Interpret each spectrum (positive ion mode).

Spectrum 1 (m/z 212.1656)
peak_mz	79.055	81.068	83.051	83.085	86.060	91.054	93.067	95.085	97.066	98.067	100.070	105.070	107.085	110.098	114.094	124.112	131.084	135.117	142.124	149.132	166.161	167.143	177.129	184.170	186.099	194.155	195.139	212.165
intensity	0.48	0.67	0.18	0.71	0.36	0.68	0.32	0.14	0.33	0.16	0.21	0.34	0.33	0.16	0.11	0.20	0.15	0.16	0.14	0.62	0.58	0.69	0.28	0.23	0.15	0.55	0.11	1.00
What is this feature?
The ion is C12H22NO2+. Retention 165 s.
Assigned peaks: 79.055 = C6H7+ (loss of C6H15NO2); 81.068 = C6H9+ (loss of C6H13NO2); 83.085 = C6H11+ (loss of C6H11NO2); 86.060 = C4H8NO+ (loss of C8H14O); 91.054 = C7H7+ (loss of C5H15NO2); 95.085 = C7H11+ (loss of C5H11NO2); 97.066 = C6H9O+ (loss of C6H13NO); 105.070 = C8H9+ (loss of C4H13NO2); 107.085 = C8H11+ (loss of C4H11NO2); 110.098 = C7H12N+ (loss of C5H10O2); 124.112 = C8H14N+ (loss of C4H8O2); 131.084 = C10H11+ (loss of C2H11NO2); 135.117 = C10H15+ (loss of C2H7NO2); 142.124 = C8H16NO+ (loss of C4H6O); 149.132 = C11H17+ (loss of CH5NO2); 166.161 = C11H20N+ (loss of CH2O2); 167.143 = C11H19O+ (loss of CH3NO); 177.129 = C12H17O+ (loss of H2O + NH3); 184.170 = C11H22NO+ (loss of CO); 194.155 = C12H20NO+ (loss of H2O); 195.139 = C12H19O2+ (loss of NH3); 212.165 = C12H22NO2+ (precursor)

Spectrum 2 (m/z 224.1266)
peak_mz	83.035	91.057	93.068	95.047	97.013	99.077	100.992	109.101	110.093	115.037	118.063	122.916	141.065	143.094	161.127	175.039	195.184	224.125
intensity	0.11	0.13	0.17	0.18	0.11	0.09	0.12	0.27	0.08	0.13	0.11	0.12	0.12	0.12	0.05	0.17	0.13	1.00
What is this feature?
No confident match or formula. Retention 154 s.

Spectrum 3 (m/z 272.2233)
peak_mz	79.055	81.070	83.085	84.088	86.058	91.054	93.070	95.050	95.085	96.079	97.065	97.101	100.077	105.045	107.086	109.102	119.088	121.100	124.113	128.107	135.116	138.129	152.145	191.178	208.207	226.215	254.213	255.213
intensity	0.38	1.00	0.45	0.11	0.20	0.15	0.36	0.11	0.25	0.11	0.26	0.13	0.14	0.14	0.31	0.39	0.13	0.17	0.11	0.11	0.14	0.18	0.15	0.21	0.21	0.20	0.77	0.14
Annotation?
Ion C15H30NO3+, likely [M+H]+ of C15H29NO3; structure open. Class: Fatty Acyls. Retention 190 s.
Assigned peaks: 79.055 = C6H7+ (loss of C9H23NO3); 81.070 = C6H9+ (loss of C9H21NO3); 83.085 = C6H11+ (loss of C9H19NO3); 91.054 = C7H7+ (loss of C8H23NO3); 93.070 = C7H9+ (loss of C8H21NO3); 95.050 = C6H7O+ (loss of C9H23NO2); 95.085 = C7H11+ (loss of C8H19NO3); 97.065 = C6H9O+ (loss of C9H21NO2); 97.101 = C7H13+ (loss of C8H17NO3); 100.077 = C5H10NO+ (loss of C10H20O2); 107.086 = C8H11+ (loss of C7H19NO3); 109.102 = C8H13+ (loss of C7H17NO3); 121.100 = C9H13+ (loss of C6H17NO3); 124.113 = C8H14N+ (loss of C7H16O3); 128.107 = C7H14NO+ (loss of C8H16O2); 135.116 = C10H15+ (loss of C5H15NO3); 138.129 = C9H16N+ (loss of C6H14O3); 152.145 = C10H18N+ (loss of C5H12O3); 191.178 = C14H23+ (loss of CH7NO3); 208.207 = C14H26N+ (loss of CH2O2 + H2O); 226.215 = C14H28NO+ (loss of CH2O2); 254.213 = C15H28NO2+ (loss of H2O)
Candidates for C15H29NO3 [M+H]+, with the chance of each: 15-amino-15-oxopentadecanoic acid, NC(=O)CCCCCCCCCCCCCC(=O)O (in silico): 0.13; not listed: 0.87

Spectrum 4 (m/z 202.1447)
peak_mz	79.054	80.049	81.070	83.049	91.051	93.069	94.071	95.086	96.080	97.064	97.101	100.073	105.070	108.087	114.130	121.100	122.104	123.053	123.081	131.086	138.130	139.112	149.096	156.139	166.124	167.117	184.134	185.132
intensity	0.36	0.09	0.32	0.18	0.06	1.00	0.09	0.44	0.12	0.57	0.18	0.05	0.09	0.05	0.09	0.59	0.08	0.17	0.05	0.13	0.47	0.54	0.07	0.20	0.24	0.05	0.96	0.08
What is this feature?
Ion C10H20NO3+, likely [M+H]+ of C10H19NO3; structure open. Class: Fatty Acyls. Retention 152 s.
Assigned peaks: 79.054 = C6H7+ (loss of C4H13NO3); 80.049 = C5H6N+ (loss of C5H14O3); 81.070 = C6H9+ (loss of C4H11NO3); 83.049 = C5H7O+ (loss of C5H13NO2); 93.069 = C7H9+ (loss of C3H11NO3); 95.086 = C7H11+ (loss of C3H9NO3); 96.080 = C6H10N+ (loss of C4H10O3); 97.064 = C6H9O+ (loss of C4H11NO2); 97.101 = C7H13+ (loss of C3H7NO3); 105.070 = C8H9+ (loss of C2H11NO3); 121.100 = C9H13+ (loss of CH7NO3); 123.081 = C8H11O+ (loss of C2H9NO2); 131.086 = C10H11+ (loss of H9NO3); 138.130 = C9H16N+ (loss of CH2O2 + H2O); 139.112 = C9H15O+ (loss of CH5NO2); 149.096 = C10H13O+ (loss of 2 H2O + NH3); 156.139 = C9H18NO+ (loss of CH2O2); 166.124 = C10H16NO+ (loss of 2 H2O); 184.134 = C10H18NO2+ (loss of H2O)
Candidates for C10H19NO3 [M+H]+, with the chance of each: 10-amino-10-oxodecanoic acid, NC(=O)CCCCCCCCC(=O)O: 0.40; not listed: 0.60

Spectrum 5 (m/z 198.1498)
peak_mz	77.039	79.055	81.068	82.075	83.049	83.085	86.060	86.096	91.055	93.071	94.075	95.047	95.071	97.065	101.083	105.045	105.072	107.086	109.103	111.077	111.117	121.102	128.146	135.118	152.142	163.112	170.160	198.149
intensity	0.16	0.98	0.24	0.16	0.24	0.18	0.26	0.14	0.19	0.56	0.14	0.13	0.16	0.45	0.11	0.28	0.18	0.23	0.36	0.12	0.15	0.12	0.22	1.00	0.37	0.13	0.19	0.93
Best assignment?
The ion is C11H20NO2+. Retention 159 s.
Assigned peaks: 77.039 = C6H5+ (loss of C5H15NO2); 79.055 = C6H7+ (loss of C5H13NO2); 83.049 = C5H7O+ (loss of C6H13NO); 83.085 = C6H11+ (loss of C5H9NO2); 86.060 = C4H8NO+ (loss of C7H12O); 86.096 = C5H12N+ (loss of C6H8O2); 91.055 = C7H7+ (loss of C4H13NO2); 93.071 = C7H9+ (loss of C4H11NO2); 97.065 = C6H9O+ (loss of C5H11NO); 107.086 = C8H11+ (loss of C3H9NO2); 109.103 = C8H13+ (loss of C3H7NO2); 111.117 = C8H15+ (loss of C3H5NO2); 121.102 = C9H13+ (loss of C2H7NO2); 135.118 = C10H15+ (loss of CH5NO2); 152.142 = C10H18N+ (loss of CH2O2); 163.112 = C11H15O+ (loss of H2O + NH3); 198.149 = C11H20NO2+ (precursor)

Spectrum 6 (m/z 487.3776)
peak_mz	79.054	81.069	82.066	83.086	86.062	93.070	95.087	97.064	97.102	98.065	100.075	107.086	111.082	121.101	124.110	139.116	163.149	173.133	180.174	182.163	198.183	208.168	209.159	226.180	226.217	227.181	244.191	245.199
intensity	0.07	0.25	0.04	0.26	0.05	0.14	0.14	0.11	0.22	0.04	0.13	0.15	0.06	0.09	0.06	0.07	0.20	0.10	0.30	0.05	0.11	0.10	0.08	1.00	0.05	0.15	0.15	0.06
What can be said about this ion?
The ion is C26H51N2O6+. Class: Fatty Acyls. Retention 173 s.
Assigned peaks: 79.054 = C6H7+; 81.069 = C6H9+; 82.066 = C5H8N+; 83.086 = C6H11+; 93.070 = C7H9+; 95.087 = C7H11+; 97.064 = C6H9O+; 97.102 = C7H13+; 100.075 = C5H10NO+; 107.086 = C8H11+; 111.082 = C7H11O+; 121.101 = C9H13+; 163.149 = C12H19+; 173.133 = C13H17+; 180.174 = C12H22N+; 208.168 = C13H22NO+; 226.180 = C13H24NO2+; 226.217 = C14H28NO+; 244.191 = C13H26NO3+

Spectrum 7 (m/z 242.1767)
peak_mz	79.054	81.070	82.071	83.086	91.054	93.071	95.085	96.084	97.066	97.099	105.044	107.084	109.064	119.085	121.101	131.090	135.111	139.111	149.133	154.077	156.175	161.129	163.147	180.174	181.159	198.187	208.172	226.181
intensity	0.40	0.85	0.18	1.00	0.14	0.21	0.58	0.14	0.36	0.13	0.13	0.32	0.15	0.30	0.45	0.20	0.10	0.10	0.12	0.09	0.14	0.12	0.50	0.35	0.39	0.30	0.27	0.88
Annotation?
The ion is C13H24NO3+. Retention 170 s.
Assigned peaks: 79.054 = C6H7+ (loss of C7H17NO3); 81.070 = C6H9+ (loss of C7H15NO3); 83.086 = C6H11+ (loss of C7H13NO3); 91.054 = C7H7+ (loss of C6H17NO3); 93.071 = C7H9+ (loss of C6H15NO3); 95.085 = C7H11+ (loss of C6H13NO3); 97.066 = C6H9O+ (loss of C7H15NO2); 107.084 = C8H11+ (loss of C5H13NO3); 109.064 = C7H9O+ (loss of C6H15NO2); 119.085 = C9H11+ (loss of C4H13NO3); 121.101 = C9H13+ (loss of C4H11NO3); 139.111 = C9H15O+ (loss of C4H9NO2); 149.133 = C11H17+ (loss of C2H7NO3); 156.175 = C10H22N+ (loss of C3H2O3); 163.147 = C12H19+ (loss of CH5NO3); 180.174 = C12H22N+ (loss of CH2O3); 181.159 = C12H21O+ (loss of CH3NO2); 198.187 = C12H24NO+ (loss of CO2)
Candidates for C13H25NO4 [M+H-H2O]+, with the chance of each: 13-(hydroxyamino)-13-oxotridecanoic acid, O=C(O)CCCCCCCCCCCC(=O)NO: 0.17; not listed: 0.83

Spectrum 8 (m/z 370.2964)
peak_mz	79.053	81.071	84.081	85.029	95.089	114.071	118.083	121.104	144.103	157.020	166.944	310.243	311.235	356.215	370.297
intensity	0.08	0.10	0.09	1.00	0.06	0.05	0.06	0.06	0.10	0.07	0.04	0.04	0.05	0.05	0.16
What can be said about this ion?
The ion is C21H40NO4+. Retention 197 s.
Assigned peaks: 79.053 = C6H7+; 81.071 = C6H9+; 84.081 = C5H10N+; 85.029 = C4H5O2+; 144.103 = C7H14NO2+; 370.297 = C21H40NO4+ (precursor)

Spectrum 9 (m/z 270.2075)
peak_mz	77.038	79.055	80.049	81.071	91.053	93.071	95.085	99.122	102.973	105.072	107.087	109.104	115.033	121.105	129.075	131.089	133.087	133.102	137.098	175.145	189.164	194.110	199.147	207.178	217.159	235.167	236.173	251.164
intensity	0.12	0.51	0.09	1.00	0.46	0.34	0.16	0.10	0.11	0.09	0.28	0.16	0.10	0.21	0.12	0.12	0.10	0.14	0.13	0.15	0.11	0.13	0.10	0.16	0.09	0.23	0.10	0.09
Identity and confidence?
The ion is C15H28NO3+. Retention 184 s.
Assigned peaks: 77.038 = C6H5+ (loss of C9H23NO3); 79.055 = C6H7+ (loss of C9H21NO3); 81.071 = C6H9+ (loss of C9H19NO3); 91.053 = C7H7+ (loss of C8H21NO3); 93.071 = C7H9+ (loss of C8H19NO3); 95.085 = C7H11+ (loss of C8H17NO3); 105.072 = C8H9+ (loss of C7H19NO3); 107.087 = C8H11+ (loss of C7H17NO3); 133.102 = C10H13+ (loss of C5H15NO3); 137.098 = C9H13O+ (loss of C6H15NO2); 189.164 = C14H21+ (loss of CH7NO3); 199.147 = C15H19+ (loss of H9NO3); 217.159 = C15H21O+ (loss of 2 H2O + NH3); 235.167 = C15H23O2+ (loss of H2O + NH3)

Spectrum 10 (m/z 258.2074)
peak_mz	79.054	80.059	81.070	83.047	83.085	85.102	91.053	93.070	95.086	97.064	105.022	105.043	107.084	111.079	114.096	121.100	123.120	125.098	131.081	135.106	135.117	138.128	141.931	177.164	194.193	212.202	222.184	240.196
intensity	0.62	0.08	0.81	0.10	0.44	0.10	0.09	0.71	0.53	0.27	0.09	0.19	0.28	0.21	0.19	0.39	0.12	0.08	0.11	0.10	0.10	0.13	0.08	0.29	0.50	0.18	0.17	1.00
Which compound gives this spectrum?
Ion C14H28NO3+, likely [M+H]+ of C14H27NO3; structure open. Retention 180 s.
Assigned peaks: 79.054 = C6H7+ (loss of C8H21NO3); 81.070 = C6H9+ (loss of C8H19NO3); 83.047 = C5H7O+ (loss of C9H21NO2); 83.085 = C6H11+ (loss of C8H17NO3); 85.102 = C6H13+ (loss of C8H15NO3); 91.053 = C7H7+ (loss of C7H21NO3); 93.070 = C7H9+ (loss of C7H19NO3); 95.086 = C7H11+ (loss of C7H17NO3); 97.064 = C6H9O+ (loss of C8H19NO2); 107.084 = C8H11+ (loss of C6H17NO3); 111.079 = C7H11O+ (loss of C7H17NO2); 121.100 = C9H13+ (loss of C5H15NO3); 125.098 = C8H13O+ (loss of C6H15NO2); 135.117 = C10H15+ (loss of C4H13NO3); 138.128 = C9H16N+ (loss of C5H12O3); 177.164 = C13H21+ (loss of CH7NO3); 194.193 = C13H24N+ (loss of CH2O2 + H2O); 212.202 = C13H26NO+ (loss of CH2O2); 222.184 = C14H24NO+ (loss of 2 H2O); 240.196 = C14H26NO2+ (loss of H2O)
Candidates for C14H27NO3 [M+H]+, with the chance of each: 14-amino-14-oxotetradecanoic acid, NC(=O)CCCCCCCCCCCCC(=O)O (in silico): 0.15; not listed: 0.85

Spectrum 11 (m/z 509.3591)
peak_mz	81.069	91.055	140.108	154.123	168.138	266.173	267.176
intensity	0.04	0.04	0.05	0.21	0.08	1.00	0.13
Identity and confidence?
The ion is C26H50N2NaO6+. This ion alone may not settle the call. Retention 172 s.
Assigned peaks: 91.055 = C7H7+; 140.108 = C8H14NO+; 154.123 = C9H16NO+; 168.138 = C10H18NO+

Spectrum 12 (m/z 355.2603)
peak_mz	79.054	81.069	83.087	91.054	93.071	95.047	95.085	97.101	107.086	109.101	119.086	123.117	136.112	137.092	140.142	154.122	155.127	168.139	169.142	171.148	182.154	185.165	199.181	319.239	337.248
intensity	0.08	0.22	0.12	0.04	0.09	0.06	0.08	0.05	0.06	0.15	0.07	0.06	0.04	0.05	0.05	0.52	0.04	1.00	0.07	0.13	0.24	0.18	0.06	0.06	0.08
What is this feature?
The ion is C19H35N2O4+. Retention 167 s.
Assigned peaks: 79.054 = C6H7+; 81.069 = C6H9+; 83.087 = C6H11+; 91.054 = C7H7+; 93.071 = C7H9+; 95.085 = C7H11+; 97.101 = C7H13+; 107.086 = C8H11+; 109.101 = C8H13+; 119.086 = C9H11+; 123.117 = C9H15+; 136.112 = C9H14N+; 137.092 = C4H13N2O3+; 140.142 = C9H18N+; 154.122 = C9H16NO+; 168.139 = C10H18NO+ (loss of C9H17NO3); 171.148 = C9H19N2O+ (loss of C10H16O3); 182.154 = C11H20NO+ (loss of C8H15NO3); 185.165 = C10H21N2O+ (loss of C9H14O3); 199.181 = C11H23N2O+ (loss of C8H12O3); 319.239 = C19H31N2O2+ (loss of 2 H2O); 337.248 = C19H33N2O3+ (loss of H2O)

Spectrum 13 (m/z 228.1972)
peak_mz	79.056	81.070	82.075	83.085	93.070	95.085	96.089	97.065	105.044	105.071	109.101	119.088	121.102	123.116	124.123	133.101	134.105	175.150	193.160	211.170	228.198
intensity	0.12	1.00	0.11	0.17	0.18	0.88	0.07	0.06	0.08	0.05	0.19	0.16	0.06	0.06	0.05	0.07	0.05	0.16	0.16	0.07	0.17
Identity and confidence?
The ion is C13H26NO2+. Retention 184 s.
Assigned peaks: 79.056 = C6H7+ (loss of C7H19NO2); 81.070 = C6H9+ (loss of C7H17NO2); 83.085 = C6H11+ (loss of C7H15NO2); 93.070 = C7H9+ (loss of C6H17NO2); 95.085 = C7H11+ (loss of C6H15NO2); 97.065 = C6H9O+ (loss of C7H17NO); 105.071 = C8H9+ (loss of C5H17NO2); 109.101 = C8H13+ (loss of C5H13NO2); 121.102 = C9H13+ (loss of C4H13NO2); 123.116 = C9H15+ (loss of C4H11NO2); 133.101 = C10H13+ (loss of C3H13NO2); 175.150 = C13H19+ (loss of 2 H2O + NH3); 193.160 = C13H21O+ (loss of H2O + NH3); 211.170 = C13H23O2+ (loss of NH3); 228.198 = C13H26NO2+ (precursor)

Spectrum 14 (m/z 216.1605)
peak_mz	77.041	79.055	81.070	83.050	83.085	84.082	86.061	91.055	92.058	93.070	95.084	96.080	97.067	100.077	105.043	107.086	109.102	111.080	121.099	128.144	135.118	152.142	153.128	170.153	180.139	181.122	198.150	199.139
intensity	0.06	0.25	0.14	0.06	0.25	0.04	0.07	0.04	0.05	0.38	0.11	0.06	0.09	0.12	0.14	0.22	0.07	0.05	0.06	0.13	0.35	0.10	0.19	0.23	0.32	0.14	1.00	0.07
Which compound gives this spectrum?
Ion C11H22NO3+, likely [M+H]+ of C11H21NO3; structure open. Retention 160 s.
Assigned peaks: 79.055 = C6H7+ (loss of C5H15NO3); 81.070 = C6H9+ (loss of C5H13NO3); 83.050 = C5H7O+ (loss of C6H15NO2); 83.085 = C6H11+ (loss of C5H11NO3); 84.082 = C5H10N+ (loss of C6H12O3); 86.061 = C4H8NO+ (loss of C7H14O2); 91.055 = C7H7+ (loss of C4H15NO3); 93.070 = C7H9+ (loss of C4H13NO3); 95.084 = C7H11+ (loss of C4H11NO3); 96.080 = C6H10N+ (loss of C5H12O3); 97.067 = C6H9O+ (loss of C5H13NO2); 100.077 = C5H10NO+ (loss of C6H12O2); 107.086 = C8H11+ (loss of C3H11NO3); 109.102 = C8H13+ (loss of C3H9NO3); 111.080 = C7H11O+ (loss of C4H11NO2); 128.144 = C8H18N+ (loss of C3H4O3); 135.118 = C10H15+ (loss of CH7NO3); 152.142 = C10H18N+ (loss of CH2O2 + H2O); 153.128 = C10H17O+ (loss of CH5NO2); 170.153 = C10H20NO+ (loss of CH2O2); 180.139 = C11H18NO+ (loss of 2 H2O); 181.122 = C11H17O2+ (loss of H2O + NH3); 198.150 = C11H20NO2+ (loss of H2O)
Candidates for C11H21NO3 [M+H]+, with the chance of each: 11-amino-11-oxoundecanoic acid, NC(=O)CCCCCCCCCC(=O)O (in silico): 0.19; 11-amino-2-oxoundecanoic acid, NCCCCCCCCCC(=O)C(=O)O: 0.03; not listed: 0.78

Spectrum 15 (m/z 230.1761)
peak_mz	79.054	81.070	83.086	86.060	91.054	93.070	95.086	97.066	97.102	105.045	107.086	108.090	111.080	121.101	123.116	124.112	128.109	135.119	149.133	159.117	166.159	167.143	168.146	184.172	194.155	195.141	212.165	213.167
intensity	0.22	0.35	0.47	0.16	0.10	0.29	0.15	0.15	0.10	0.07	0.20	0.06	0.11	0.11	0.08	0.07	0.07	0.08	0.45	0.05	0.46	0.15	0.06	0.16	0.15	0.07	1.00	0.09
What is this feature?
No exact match. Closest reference: Dodecanedioic acid, O=C(O)CCCCCCCCCCC(=O)O ([M+H]+ 231.1591), shifted by -0.9840 (+HN -O). (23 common, 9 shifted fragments) Likely C12H23NO3, observed as [M+H]+. The formula is firmer than the structure. Retention 164 s.
Assigned peaks: 79.054 = C6H7+ (loss of C6H17NO3); 81.070 = C6H9+ (loss of C6H15NO3); 83.086 = C6H11+ (loss of C6H13NO3); 91.054 = C7H7+ (loss of C5H17NO3); 93.070 = C7H9+ (loss of C5H15NO3); 95.086 = C7H11+ (loss of C5H13NO3); 97.066 = C6H9O+ (loss of C6H15NO2); 97.102 = C7H13+ (loss of C5H11NO3); 107.086 = C8H11+ (loss of C4H13NO3); 111.080 = C7H11O+ (loss of C5H13NO2); 121.101 = C9H13+ (loss of C3H11NO3); 123.116 = C9H15+ (loss of C3H9NO3); 124.112 = C8H14N+ (loss of C4H10O3); 128.109 = C7H14NO+ (loss of C5H10O2); 135.119 = C10H15+ (loss of C2H9NO3); 149.133 = C11H17+ (loss of CH7NO3); 159.117 = C12H15+ (loss of H9NO3); 166.159 = C11H20N+ (loss of CH2O2 + H2O); 167.143 = C11H19O+ (loss of CH5NO2); 184.172 = C11H22NO+ (loss of CH2O2); 194.155 = C12H20NO+ (loss of 2 H2O); 212.165 = C12H22NO2+ (loss of H2O)

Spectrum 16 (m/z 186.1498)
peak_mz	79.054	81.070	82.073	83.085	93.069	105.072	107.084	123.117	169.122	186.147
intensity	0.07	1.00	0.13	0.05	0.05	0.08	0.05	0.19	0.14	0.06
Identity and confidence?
The ion is C10H20NO2+. Retention 158 s.
Assigned peaks: 79.054 = C6H7+ (loss of C4H13NO2); 81.070 = C6H9+ (loss of C4H11NO2); 83.085 = C6H11+ (loss of C4H9NO2); 93.069 = C7H9+ (loss of C3H11NO2); 105.072 = C8H9+ (loss of C2H11NO2); 107.084 = C8H11+ (loss of C2H9NO2); 123.117 = C9H15+ (loss of CH5NO2); 169.122 = C10H17O2+ (loss of NH3); 186.147 = C10H20NO2+ (precursor)
Candidates for C10H19NO2 [M+H]+, with the chance of each: Atagabalin, CC1CC(CN)(CC(=O)O)CC1C: 0.26; not listed: 0.74

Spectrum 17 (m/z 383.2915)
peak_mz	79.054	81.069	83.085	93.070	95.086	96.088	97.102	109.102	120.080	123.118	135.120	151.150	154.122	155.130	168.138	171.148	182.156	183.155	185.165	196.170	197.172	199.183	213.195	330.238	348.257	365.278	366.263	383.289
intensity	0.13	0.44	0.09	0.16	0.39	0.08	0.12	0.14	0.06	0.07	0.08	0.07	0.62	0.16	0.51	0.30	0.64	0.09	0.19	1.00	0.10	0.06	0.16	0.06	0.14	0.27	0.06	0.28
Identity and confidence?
The ion is C21H39N2O4+. Retention 168 s.
Assigned peaks: 79.054 = C6H7+; 81.069 = C6H9+; 83.085 = C6H11+; 93.070 = C7H9+; 95.086 = C7H11+; 97.102 = C7H13+; 109.102 = C8H13+; 120.080 = C8H10N+; 123.118 = C9H15+; 151.150 = C11H19+; 154.122 = C9H16NO+; 168.138 = C10H18NO+; 171.148 = C9H19N2O+; 182.156 = C11H20NO+; 185.165 = C10H21N2O+ (loss of C11H18O3); 196.170 = C12H22NO+ (loss of C9H17NO3); 199.183 = C11H23N2O+ (loss of C10H16O3); 213.195 = C12H25N2O+ (loss of C9H14O3); 348.257 = C21H34NO3+ (loss of H2O + NH3); 365.278 = C21H37N2O3+ (loss of H2O); 366.263 = C21H36NO4+ (loss of NH3); 383.289 = C21H39N2O4+ (precursor)

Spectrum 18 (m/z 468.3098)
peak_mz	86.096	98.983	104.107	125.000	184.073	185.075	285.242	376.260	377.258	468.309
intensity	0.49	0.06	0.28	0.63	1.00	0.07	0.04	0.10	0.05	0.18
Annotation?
Lipid: LPC 14:0 (C22H46NO7P, [M+H]+). Branching and the place of the chain on the backbone are not determined. Retention 208 s.
Assigned peaks: 86.096 = C5H12N+; 98.983 = H4O4P+; 104.107 = C5H14NO+; 125.000 = C2H6O4P+; 184.073 = C5H15NO4P+; 285.242 = C17H33O3+ (loss of C5H14NO4P); 376.260 = C19H39NO4P+ (loss of C3H8O3); 468.309 = C22H47NO7P+ (precursor)

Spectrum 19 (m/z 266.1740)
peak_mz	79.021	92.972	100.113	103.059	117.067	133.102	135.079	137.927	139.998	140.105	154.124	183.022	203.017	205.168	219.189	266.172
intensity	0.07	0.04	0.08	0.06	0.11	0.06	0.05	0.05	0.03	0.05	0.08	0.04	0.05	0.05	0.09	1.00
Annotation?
The ion is C13H25NNaO3+. This ion alone may not settle the call. Retention 172 s.
Assigned peaks: 100.113 = C6H14N+ (loss of C7H11NaO3); 133.102 = C10H13+ (loss of C3H12NNaO3); 140.105 = C6H15NNaO+ (loss of C7H10O2); 154.124 = C9H16NO+ (loss of C4H9NaO2); 266.172 = C13H25NNaO3+ (precursor)

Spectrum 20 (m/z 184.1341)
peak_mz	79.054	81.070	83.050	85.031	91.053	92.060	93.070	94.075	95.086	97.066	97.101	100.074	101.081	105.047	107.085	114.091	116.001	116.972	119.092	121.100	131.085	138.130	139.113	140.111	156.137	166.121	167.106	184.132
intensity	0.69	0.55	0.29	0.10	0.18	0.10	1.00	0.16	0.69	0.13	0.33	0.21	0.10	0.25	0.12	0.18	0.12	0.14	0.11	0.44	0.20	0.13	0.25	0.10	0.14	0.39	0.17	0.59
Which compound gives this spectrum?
The ion is C10H18NO2+. Retention 152 s.
Assigned peaks: 79.054 = C6H7+ (loss of C4H11NO2); 81.070 = C6H9+ (loss of C4H9NO2); 83.050 = C5H7O+ (loss of C5H11NO); 91.053 = C7H7+ (loss of C3H11NO2); 93.070 = C7H9+ (loss of C3H9NO2); 95.086 = C7H11+ (loss of C3H7NO2); 97.066 = C6H9O+ (loss of C4H9NO); 97.101 = C7H13+ (loss of C3H5NO2); 100.074 = C5H10NO+ (loss of C5H8O); 107.085 = C8H11+ (loss of C2H7NO2); 114.091 = C6H12NO+ (loss of C4H6O); 121.100 = C9H13+ (loss of CH5NO2); 131.085 = C10H11+ (loss of 2 H2O + NH3); 139.113 = C9H15O+ (loss of CH3NO); 156.137 = C9H18NO+ (loss of CO); 166.121 = C10H16NO+ (loss of H2O); 167.106 = C10H15O2+ (loss of NH3); 184.132 = C10H18NO2+ (precursor)

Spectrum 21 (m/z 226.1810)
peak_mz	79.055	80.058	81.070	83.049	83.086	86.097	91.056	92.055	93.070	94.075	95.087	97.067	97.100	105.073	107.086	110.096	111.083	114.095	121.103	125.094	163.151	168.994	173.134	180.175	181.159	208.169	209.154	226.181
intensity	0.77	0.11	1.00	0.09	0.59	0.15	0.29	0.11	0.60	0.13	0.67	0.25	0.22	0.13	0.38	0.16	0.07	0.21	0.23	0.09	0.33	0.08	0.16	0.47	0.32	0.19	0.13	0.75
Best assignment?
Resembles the [M+H-H2O]+ spectrum of Brassylic acid (O=C(O)CCCCCCCCCCCC(=O)O, m/z 227.1642); the precursor differs by +HN -O. 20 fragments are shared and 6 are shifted. Ion formula C13H24NO2+. The scaffold is a hypothesis. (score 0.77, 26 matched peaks). Retention 171 s.
Assigned peaks: 79.055 = C6H7+ (loss of C7H17NO2); 81.070 = C6H9+ (loss of C7H15NO2); 83.049 = C5H7O+ (loss of C8H17NO); 83.086 = C6H11+ (loss of C7H13NO2); 91.056 = C7H7+ (loss of C6H17NO2); 93.070 = C7H9+ (loss of C6H15NO2); 95.087 = C7H11+ (loss of C6H13NO2); 97.100 = C7H13+ (loss of C6H11NO2); 107.086 = C8H11+ (loss of C5H13NO2); 110.096 = C7H12N+ (loss of C6H12O2); 173.134 = C13H17+ (loss of 2 H2O + NH3); 180.175 = C12H22N+ (loss of CH2O2); 181.159 = C12H21O+ (loss of CH3NO); 208.169 = C13H22NO+ (loss of H2O); 209.154 = C13H21O2+ (loss of NH3); 226.181 = C13H24NO2+ (precursor)

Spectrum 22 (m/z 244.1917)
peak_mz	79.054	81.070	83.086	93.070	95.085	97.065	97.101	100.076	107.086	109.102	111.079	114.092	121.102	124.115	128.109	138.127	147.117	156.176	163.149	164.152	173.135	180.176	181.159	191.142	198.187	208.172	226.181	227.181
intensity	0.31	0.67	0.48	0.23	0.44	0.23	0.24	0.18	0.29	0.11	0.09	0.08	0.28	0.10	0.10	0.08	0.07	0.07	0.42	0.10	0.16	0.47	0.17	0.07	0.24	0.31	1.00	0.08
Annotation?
The ion is C13H26NO3+. Class: Fatty Acyls. Retention 171 s.
Assigned peaks: 79.054 = C6H7+ (loss of C7H19NO3); 81.070 = C6H9+ (loss of C7H17NO3); 83.086 = C6H11+ (loss of C7H15NO3); 93.070 = C7H9+ (loss of C6H17NO3); 95.085 = C7H11+ (loss of C6H15NO3); 97.065 = C6H9O+ (loss of C7H17NO2); 97.101 = C7H13+ (loss of C6H13NO3); 100.076 = C5H10NO+ (loss of C8H16O2); 107.086 = C8H11+ (loss of C5H15NO3); 109.102 = C8H13+ (loss of C5H13NO3); 111.079 = C7H11O+ (loss of C6H15NO2); 114.092 = C6H12NO+ (loss of C7H14O2); 121.102 = C9H13+ (loss of C4H13NO3); 128.109 = C7H14NO+ (loss of C6H12O2); 138.127 = C9H16N+ (loss of C4H10O3); 147.117 = C11H15+ (loss of C2H11NO3); 156.176 = C10H22N+ (loss of C3H4O3); 163.149 = C12H19+ (loss of CH7NO3); 180.176 = C12H22N+ (loss of CH2O2 + H2O); 181.159 = C12H21O+ (loss of CH5NO2); 191.142 = C13H19O+ (loss of 2 H2O + NH3); 198.187 = C12H24NO+ (loss of CH2O2); 226.181 = C13H24NO2+ (loss of H2O)

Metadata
Acquired on: maXis
Preparation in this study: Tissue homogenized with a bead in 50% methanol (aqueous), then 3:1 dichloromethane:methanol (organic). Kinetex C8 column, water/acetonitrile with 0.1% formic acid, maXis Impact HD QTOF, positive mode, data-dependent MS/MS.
Method: aqueous extract
Run type: pooled QC
Study: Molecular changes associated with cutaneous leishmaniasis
